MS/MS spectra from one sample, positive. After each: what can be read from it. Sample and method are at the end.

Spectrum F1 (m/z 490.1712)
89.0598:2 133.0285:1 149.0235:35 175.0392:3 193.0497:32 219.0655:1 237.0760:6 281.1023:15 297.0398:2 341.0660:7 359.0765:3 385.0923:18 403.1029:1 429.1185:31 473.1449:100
Likely formula C24H24O10 ([M+NH4]+, ion C24H28NO10+). Class: Carboxylic acids and derivatives. Confidence 0.99. RT = 9.3 min.
Ranked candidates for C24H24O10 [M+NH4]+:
  22% O=C1OCCOCCOC(=O)c2ccc(cc2)C(=O)OCCOCCOC(=O)c2ccc1cc2
  13% O=C1OCCOCCOC(=O)c2cccc(c2)C(=O)OCCOCCOC(=O)c2cccc1c2
  5% O=C1OCCOCCOC(=O)c2ccccc2C(=O)OCCOCCOC(=O)c2ccccc21
  60% something else
Peak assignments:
  149.0235: C8H5O3+
  193.0497: C10H9O4+
  237.0760: C12H13O5+
  281.1023: C14H17O6+
  341.0660: C18H13O7+
  385.0923: C20H17O8+
  429.1185: C22H21O9+ (C2H7NO lost)
  473.1449: C24H25O10+ (NH3 lost)

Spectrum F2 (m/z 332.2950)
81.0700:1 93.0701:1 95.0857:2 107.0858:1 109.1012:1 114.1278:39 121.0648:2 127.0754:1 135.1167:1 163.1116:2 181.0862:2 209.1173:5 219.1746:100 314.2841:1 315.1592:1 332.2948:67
Composition C22H38NO+; not identified further. Confidence 1.00. RT = 9.3 min.
Peak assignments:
  114.1278: C7H16N+
  219.1746: C15H23O+
  332.2948: C22H38NO+ (precursor)

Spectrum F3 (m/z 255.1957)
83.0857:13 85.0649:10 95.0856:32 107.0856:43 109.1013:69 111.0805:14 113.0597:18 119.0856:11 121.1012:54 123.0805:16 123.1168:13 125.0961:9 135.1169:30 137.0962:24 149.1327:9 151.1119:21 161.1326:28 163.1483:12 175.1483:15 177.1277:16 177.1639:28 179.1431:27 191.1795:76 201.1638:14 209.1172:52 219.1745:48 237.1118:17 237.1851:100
Composition C15H27O3+; not identified further. Confidence 1.00. RT = 9.4 min.
Peak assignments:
  83.0857: C6H11+
  85.0649: C5H9O+
  95.0856: C7H11+
  107.0856: C8H11+
  109.1013: C8H13+
  111.0805: C7H11O+
  113.0597: C6H9O2+
  119.0856: C9H11+
  121.1012: C9H13+
  123.0805: C8H11O+
  123.1168: C9H15+
  125.0961: C8H13O+
  135.1169: C10H15+
  137.0962: C9H13O+
  149.1327: C11H17+
  151.1119: C10H15O+
  161.1326: C12H17+ (C3H10O3 lost)
  163.1483: C12H19+ (C3H8O3 lost)
  175.1483: C13H19+ (C2H8O3 lost)
  177.1277: C12H17O+ (C3H10O2 lost)
  177.1639: C13H21+ (C2H6O3 lost)
  179.1431: C12H19O+ (C3H8O2 lost)
  191.1795: C14H23+ (CH2O2 + H2O lost)
  201.1638: C15H21+ (3 H2O lost)
  219.1745: C15H23O+ (2 H2O lost)
  237.1851: C15H25O2+ (H2O lost)

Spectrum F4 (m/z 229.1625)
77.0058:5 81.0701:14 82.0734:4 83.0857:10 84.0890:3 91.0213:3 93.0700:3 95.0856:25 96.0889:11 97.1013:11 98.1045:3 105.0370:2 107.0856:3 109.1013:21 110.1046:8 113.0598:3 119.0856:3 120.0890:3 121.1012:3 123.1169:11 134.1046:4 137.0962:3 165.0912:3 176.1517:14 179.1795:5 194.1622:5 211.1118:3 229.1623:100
Likely formula C13H24OS ([M+H]+, ion C13H25OS+). Confidence 0.90. RT = 9.4 min.
Peak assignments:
  77.0058: C2H5OS+
  81.0701: C6H9+
  83.0857: C6H11+
  91.0213: C3H7OS+
  93.0700: C7H9+
  95.0856: C7H11+
  97.1013: C7H13+
  105.0370: C4H9OS+
  107.0856: C8H11+
  109.1013: C8H13+
  119.0856: C9H11+
  121.1012: C9H13+
  123.1169: C9H15+
  137.0962: C9H13O+ (C4H12S lost)
  179.1795: C13H23+ (H2OS lost)
  229.1623: C13H25OS+ (precursor)

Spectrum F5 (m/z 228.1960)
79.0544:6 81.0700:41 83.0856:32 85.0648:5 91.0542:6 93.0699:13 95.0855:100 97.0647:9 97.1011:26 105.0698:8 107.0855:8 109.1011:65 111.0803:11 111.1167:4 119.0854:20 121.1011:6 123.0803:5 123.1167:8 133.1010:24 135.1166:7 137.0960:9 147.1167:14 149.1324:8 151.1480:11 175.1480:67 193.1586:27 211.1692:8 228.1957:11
Composition C13H26NO2+; not identified further. Class: Fatty Acyls. Confidence 1.00. RT = 9.4 min.
Peak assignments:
  79.0544: C6H7+
  81.0700: C6H9+
  83.0856: C6H11+
  85.0648: C5H9O+
  91.0542: C7H7+
  93.0699: C7H9+
  95.0855: C7H11+
  97.0647: C6H9O+
  97.1011: C7H13+
  105.0698: C8H9+
  107.0855: C8H11+
  109.1011: C8H13+
  111.0803: C7H11O+
  111.1167: C8H15+
  119.0854: C9H11+
  121.1011: C9H13+
  123.0803: C8H11O+
  123.1167: C9H15+
  133.1010: C10H13+ (C3H13NO2 lost)
  135.1166: C10H15+ (C3H11NO2 lost)
  147.1167: C11H15+ (C2H11NO2 lost)
  149.1324: C11H17+ (C2H9NO2 lost)
  151.1480: C11H19+ (C2H7NO2 lost)
  175.1480: C13H19+ (2 H2O + NH3 lost)
  193.1586: C13H21O+ (H2O + NH3 lost)
  211.1692: C13H23O2+ (NH3 lost)
  228.1957: C13H26NO2+ (precursor)

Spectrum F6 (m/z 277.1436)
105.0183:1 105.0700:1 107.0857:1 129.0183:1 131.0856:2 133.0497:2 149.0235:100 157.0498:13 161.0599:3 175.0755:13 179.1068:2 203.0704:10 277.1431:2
Composition C16H21O4+; not identified further. Confidence 1.00. RT = 9.4 min.
Peak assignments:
  149.0235: C8H5O3+
  157.0498: C7H9O4+
  175.0755: C11H11O2+
  203.0704: C12H11O3+ (C4H10O lost)
  277.1431: C16H21O4+ (precursor)

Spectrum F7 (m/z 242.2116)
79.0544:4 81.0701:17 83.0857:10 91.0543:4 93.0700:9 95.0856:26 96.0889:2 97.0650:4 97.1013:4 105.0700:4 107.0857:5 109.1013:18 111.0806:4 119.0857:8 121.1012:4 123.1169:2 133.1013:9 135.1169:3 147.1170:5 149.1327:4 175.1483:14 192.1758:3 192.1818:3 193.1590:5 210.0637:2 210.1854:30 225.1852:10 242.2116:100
Composition C14H28NO2+; not identified further. Confidence 1.00. RT = 9.4 min.
Peak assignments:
  79.0544: C6H7+
  81.0701: C6H9+
  83.0857: C6H11+
  91.0543: C7H7+
  93.0700: C7H9+
  95.0856: C7H11+
  97.0650: C6H9O+
  97.1013: C7H13+
  105.0700: C8H9+
  107.0857: C8H11+
  109.1013: C8H13+
  111.0806: C7H11O+
  119.0857: C9H11+
  121.1012: C9H13+
  123.1169: C9H15+
  133.1013: C10H13+
  147.1170: C11H15+ (C3H13NO2 lost)
  149.1327: C11H17+ (C3H11NO2 lost)
  175.1483: C13H19+ (CH9NO2 lost)
  192.1758: C13H22N+ (CH6O2 lost)
  193.1590: C13H21O+ (CH7NO lost)
  210.1854: C13H24NO+ (CH4O lost)
  225.1852: C14H25O2+ (NH3 lost)
  242.2116: C14H28NO2+ (precursor)

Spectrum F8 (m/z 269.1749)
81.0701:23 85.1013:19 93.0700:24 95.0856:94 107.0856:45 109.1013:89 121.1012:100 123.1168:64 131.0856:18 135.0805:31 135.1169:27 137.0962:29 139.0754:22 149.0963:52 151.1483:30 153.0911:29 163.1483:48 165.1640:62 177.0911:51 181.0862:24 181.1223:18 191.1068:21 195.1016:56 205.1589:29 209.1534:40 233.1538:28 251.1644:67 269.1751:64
Composition C15H25O4+; not identified further. Confidence 1.00. RT = 9.5 min.
Peak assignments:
  81.0701: C6H9+
  85.1013: C6H13+
  93.0700: C7H9+
  95.0856: C7H11+
  107.0856: C8H11+
  109.1013: C8H13+
  121.1012: C9H13+
  123.1168: C9H15+
  131.0856: C10H11+
  135.0805: C9H11O+
  135.1169: C10H15+
  137.0962: C9H13O+
  139.0754: C8H11O2+
  149.0963: C10H13O+
  151.1483: C11H19+
  153.0911: C9H13O2+
  163.1483: C12H19+
  165.1640: C12H21+
  181.0862: C10H13O3+ (C5H12O lost)
  181.1223: C11H17O2+ (C4H8O2 lost)
  191.1068: C12H15O2+ (C3H10O2 lost)
  195.1016: C11H15O3+ (C4H10O lost)
  205.1589: C14H21O+ (CH2O2 + H2O lost)
  209.1534: C13H21O2+ (C2H4O2 lost)
  233.1538: C15H21O2+ (2 H2O lost)
  251.1644: C15H23O3+ (H2O lost)
  269.1751: C15H25O4+ (precursor)

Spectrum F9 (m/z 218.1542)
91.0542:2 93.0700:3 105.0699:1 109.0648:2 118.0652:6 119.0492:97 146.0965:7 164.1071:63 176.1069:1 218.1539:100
Likely formula C14H19NO ([M+H]+, ion C14H20NO+). Class: Benzene and substituted derivatives. Confidence 0.98. RT = 9.5 min.
Peak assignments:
  118.0652: C8H8N+
  119.0492: C8H7O+ (C6H13N lost)
  146.0965: C10H12N+ (C4H8O lost)
  164.1071: C10H14NO+ (C4H6 lost)
  218.1539: C14H20NO+ (precursor)

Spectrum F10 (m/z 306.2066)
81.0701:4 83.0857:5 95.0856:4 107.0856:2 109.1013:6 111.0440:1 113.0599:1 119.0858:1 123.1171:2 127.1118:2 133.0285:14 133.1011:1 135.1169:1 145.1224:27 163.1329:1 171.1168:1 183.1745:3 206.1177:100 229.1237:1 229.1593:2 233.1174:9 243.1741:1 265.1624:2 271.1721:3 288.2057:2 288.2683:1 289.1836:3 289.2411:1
Composition C18H28NO3+; not identified further. Confidence 1.00. RT = 9.6 min.
Peak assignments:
  81.0701: C6H9+
  83.0857: C6H11+
  109.1013: C8H13+
  133.0285: C8H5O2+
  145.1224: C8H17O2+
  206.1177: C12H16NO2+
  233.1174: C14H17O3+ (C4H11N lost)

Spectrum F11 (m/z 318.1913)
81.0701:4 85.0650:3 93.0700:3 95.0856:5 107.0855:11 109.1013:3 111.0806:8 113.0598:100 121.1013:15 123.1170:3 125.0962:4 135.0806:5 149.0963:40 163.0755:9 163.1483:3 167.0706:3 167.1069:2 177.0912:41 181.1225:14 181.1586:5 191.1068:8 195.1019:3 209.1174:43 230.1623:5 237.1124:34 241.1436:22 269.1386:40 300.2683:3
Likely formula C15H24O6 ([M+NH4]+, ion C15H28NO6+). Confidence 0.90. RT = 9.6 min.
Peak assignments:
  81.0701: C6H9+
  95.0856: C7H11+
  107.0855: C8H11+
  111.0806: C7H11O+
  113.0598: C6H9O2+
  121.1013: C9H13+
  135.0806: C9H11O+
  149.0963: C10H13O+
  163.0755: C10H11O2+
  181.1225: C11H17O2+
  181.1586: C12H21O+
  191.1068: C12H15O2+
  209.1174: C12H17O3+
  237.1124: C13H17O4+ (C2H11NO2 lost)
  241.1436: C13H21O4+ (C2H7NO2 lost)
  269.1386: C14H21O5+ (CH7NO lost)

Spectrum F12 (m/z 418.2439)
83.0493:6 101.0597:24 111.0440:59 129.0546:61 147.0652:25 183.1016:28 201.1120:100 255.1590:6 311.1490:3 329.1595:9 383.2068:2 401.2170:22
Tentative: (AA-BD)2 cylic (C20H32O8, [M+NH4]+), O=C1CCCCC(=O)OCCCCOC(=O)CCCCC(=O)OCCCCO1, or a close isomer. RT = 9.6 min.
Peak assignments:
  83.0493: C5H7O+
  101.0597: C5H9O2+
  111.0440: C6H7O2+
  129.0546: C6H9O3+
  147.0652: C6H11O4+
  183.1016: C10H15O3+
  201.1120: C10H17O4+
  255.1590: C14H23O4+
  401.2170: C20H33O8+ (NH3 lost)

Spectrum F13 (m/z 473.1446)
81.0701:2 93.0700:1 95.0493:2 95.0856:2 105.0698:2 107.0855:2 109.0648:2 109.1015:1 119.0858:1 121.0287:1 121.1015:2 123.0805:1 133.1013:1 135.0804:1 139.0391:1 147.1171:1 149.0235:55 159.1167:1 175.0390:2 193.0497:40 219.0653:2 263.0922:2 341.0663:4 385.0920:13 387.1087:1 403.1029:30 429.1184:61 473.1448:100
Composition C24H25O10+; not identified further. Confidence 0.90. RT = 9.6 min.
Peak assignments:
  149.0235: C8H5O3+
  193.0497: C10H9O4+
  341.0663: C18H13O7+
  385.0920: C20H17O8+ (C4H8O2 lost)
  403.1029: C20H19O9+ (C4H6O lost)
  429.1184: C22H21O9+ (C2H4O lost)
  473.1448: C24H25O10+ (precursor)

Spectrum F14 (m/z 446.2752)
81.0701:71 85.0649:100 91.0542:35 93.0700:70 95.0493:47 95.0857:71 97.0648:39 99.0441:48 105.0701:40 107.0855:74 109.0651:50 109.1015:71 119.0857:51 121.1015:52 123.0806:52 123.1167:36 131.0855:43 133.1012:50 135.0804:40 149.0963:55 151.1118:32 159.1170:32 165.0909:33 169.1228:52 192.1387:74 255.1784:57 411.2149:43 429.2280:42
Composition C22H40NO8+; not identified further. Confidence 0.91. RT = 9.6 min.
Peak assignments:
  81.0701: C6H9+
  85.0649: C5H9O+
  91.0542: C7H7+
  93.0700: C7H9+
  95.0493: C6H7O+
  95.0857: C7H11+
  97.0648: C6H9O+
  99.0441: C5H7O2+
  105.0701: C8H9+
  107.0855: C8H11+
  109.0651: C7H9O+
  109.1015: C8H13+
  119.0857: C9H11+
  121.1015: C9H13+
  123.0806: C8H11O+
  123.1167: C9H15+
  131.0855: C10H11+
  133.1012: C10H13+
  135.0804: C9H11O+
  149.0963: C10H13O+
  151.1118: C10H15O+
  159.1170: C12H15+
  165.0909: C10H13O2+
  169.1228: C10H17O2+
  192.1387: C12H18NO+

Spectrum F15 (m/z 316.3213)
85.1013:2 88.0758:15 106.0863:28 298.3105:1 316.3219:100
Composition C19H42NO2+; not identified further. Confidence 1.00. RT = 9.6 min.
Peak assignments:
  85.1013: C6H13+
  298.3105: C19H40NO+ (H2O lost)
  316.3219: C19H42NO2+ (precursor)

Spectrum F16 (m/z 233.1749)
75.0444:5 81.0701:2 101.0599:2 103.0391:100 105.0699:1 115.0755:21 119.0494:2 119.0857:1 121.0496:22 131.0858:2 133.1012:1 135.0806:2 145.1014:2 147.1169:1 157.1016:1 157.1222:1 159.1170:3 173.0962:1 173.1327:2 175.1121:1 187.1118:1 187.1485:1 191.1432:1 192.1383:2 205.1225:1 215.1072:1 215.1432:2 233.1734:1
Likely formula C12H24O4 ([M+H]+, ion C12H25O4+). Confidence 0.97. RT = 9.7 min.
Peak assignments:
  75.0444: C3H7O2+
  103.0391: C4H7O3+
  115.0755: C6H11O2+
  121.0496: C4H9O4+
  233.1734: C12H25O4+ (precursor)

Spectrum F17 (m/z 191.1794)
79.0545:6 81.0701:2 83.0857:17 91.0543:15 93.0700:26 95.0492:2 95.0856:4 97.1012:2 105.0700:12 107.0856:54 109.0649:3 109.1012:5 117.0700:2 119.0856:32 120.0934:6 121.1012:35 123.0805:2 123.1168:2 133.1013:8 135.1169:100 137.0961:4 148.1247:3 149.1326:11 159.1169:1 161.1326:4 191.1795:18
Composition C14H23+; not identified further. May be an in-source fragment. Confidence 1.00. RT = 9.7 min.
Peak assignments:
  79.0545: C6H7+
  83.0857: C6H11+
  91.0543: C7H7+
  93.0700: C7H9+ (C7H14 lost)
  95.0856: C7H11+ (C7H12 lost)
  105.0700: C8H9+ (C6H14 lost)
  107.0856: C8H11+ (C6H12 lost)
  109.1012: C8H13+ (C6H10 lost)
  119.0856: C9H11+ (C5H12 lost)
  121.1012: C9H13+ (C5H10 lost)
  133.1013: C10H13+ (C4H10 lost)
  135.1169: C10H15+ (C4H8 lost)
  149.1326: C11H17+ (C3H6 lost)
  161.1326: C12H17+ (C2H6 lost)
  191.1795: C14H23+ (precursor)

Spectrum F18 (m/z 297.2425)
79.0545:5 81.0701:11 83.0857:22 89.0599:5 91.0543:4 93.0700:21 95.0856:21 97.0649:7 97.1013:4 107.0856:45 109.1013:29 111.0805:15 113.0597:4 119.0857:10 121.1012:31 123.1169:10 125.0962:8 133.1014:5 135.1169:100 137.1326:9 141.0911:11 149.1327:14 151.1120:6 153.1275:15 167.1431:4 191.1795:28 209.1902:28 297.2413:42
Composition C18H33O3+; not identified further. Confidence 1.00. RT = 9.7 min.
Peak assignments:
  79.0545: C6H7+
  81.0701: C6H9+
  83.0857: C6H11+
  91.0543: C7H7+
  93.0700: C7H9+
  95.0856: C7H11+
  97.0649: C6H9O+
  97.1013: C7H13+
  107.0856: C8H11+
  109.1013: C8H13+
  111.0805: C7H11O+
  113.0597: C6H9O2+
  119.0857: C9H11+
  121.1012: C9H13+
  123.1169: C9H15+
  125.0962: C8H13O+
  133.1014: C10H13+
  135.1169: C10H15+
  137.1326: C10H17+
  141.0911: C8H13O2+
  149.1327: C11H17+
  151.1120: C10H15O+
  153.1275: C10H17O+
  167.1431: C11H19O+
  191.1795: C14H23+
  209.1902: C14H25O+ (C4H8O2 lost)
  297.2413: C18H33O3+ (precursor)

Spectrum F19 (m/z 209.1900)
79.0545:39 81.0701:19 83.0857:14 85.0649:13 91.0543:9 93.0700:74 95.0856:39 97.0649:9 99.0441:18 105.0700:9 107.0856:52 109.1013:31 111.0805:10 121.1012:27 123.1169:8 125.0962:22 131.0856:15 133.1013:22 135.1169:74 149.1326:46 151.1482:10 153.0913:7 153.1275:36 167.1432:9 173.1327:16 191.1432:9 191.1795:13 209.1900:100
Composition C14H25O+; not identified further. Confidence 1.00. RT = 9.8 min.
Peak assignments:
  79.0545: C6H7+
  81.0701: C6H9+
  83.0857: C6H11+
  85.0649: C5H9O+
  91.0543: C7H7+
  93.0700: C7H9+
  95.0856: C7H11+
  97.0649: C6H9O+
  105.0700: C8H9+
  107.0856: C8H11+
  109.1013: C8H13+
  111.0805: C7H11O+ (C7H14 lost)
  121.1012: C9H13+ (C5H12O lost)
  123.1169: C9H15+ (C5H10O lost)
  125.0962: C8H13O+ (C6H12 lost)
  135.1169: C10H15+ (C4H10O lost)
  149.1326: C11H17+ (C3H8O lost)
  151.1482: C11H19+ (C3H6O lost)
  153.1275: C10H17O+ (C4H8 lost)
  167.1432: C11H19O+ (C3H6 lost)
  191.1795: C14H23+ (H2O lost)
  209.1900: C14H25O+ (precursor)

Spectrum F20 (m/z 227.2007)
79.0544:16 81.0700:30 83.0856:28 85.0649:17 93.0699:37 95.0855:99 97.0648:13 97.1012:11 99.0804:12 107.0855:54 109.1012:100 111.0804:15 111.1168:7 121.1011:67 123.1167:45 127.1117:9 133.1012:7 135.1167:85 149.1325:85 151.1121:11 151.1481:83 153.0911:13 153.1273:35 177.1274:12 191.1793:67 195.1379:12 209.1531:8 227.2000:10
Composition C14H27O2+; not identified further. Confidence 1.00. RT = 9.8 min.
Peak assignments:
  79.0544: C6H7+
  81.0700: C6H9+
  83.0856: C6H11+
  85.0649: C5H9O+
  93.0699: C7H9+
  95.0855: C7H11+
  97.0648: C6H9O+
  97.1012: C7H13+
  99.0804: C6H11O+
  107.0855: C8H11+
  109.1012: C8H13+
  111.0804: C7H11O+
  111.1168: C8H15+
  121.1011: C9H13+
  123.1167: C9H15+
  127.1117: C8H15O+
  149.1325: C11H17+ (C3H10O2 lost)
  151.1481: C11H19+ (C3H8O2 lost)
  153.1273: C10H17O+ (C4H10O lost)
  191.1793: C14H23+ (2 H2O lost)
  227.2000: C14H27O2+ (precursor)

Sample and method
Source given for the study: environmental samples
MS platform: Q Exactive
Study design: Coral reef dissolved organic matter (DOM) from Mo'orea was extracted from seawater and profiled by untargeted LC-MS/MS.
Setting: coral reef, Mo'orea
Material: seawater DOM (PPL extract)
Method: Q Exactive LC-MS/MS, PPL extract
Title: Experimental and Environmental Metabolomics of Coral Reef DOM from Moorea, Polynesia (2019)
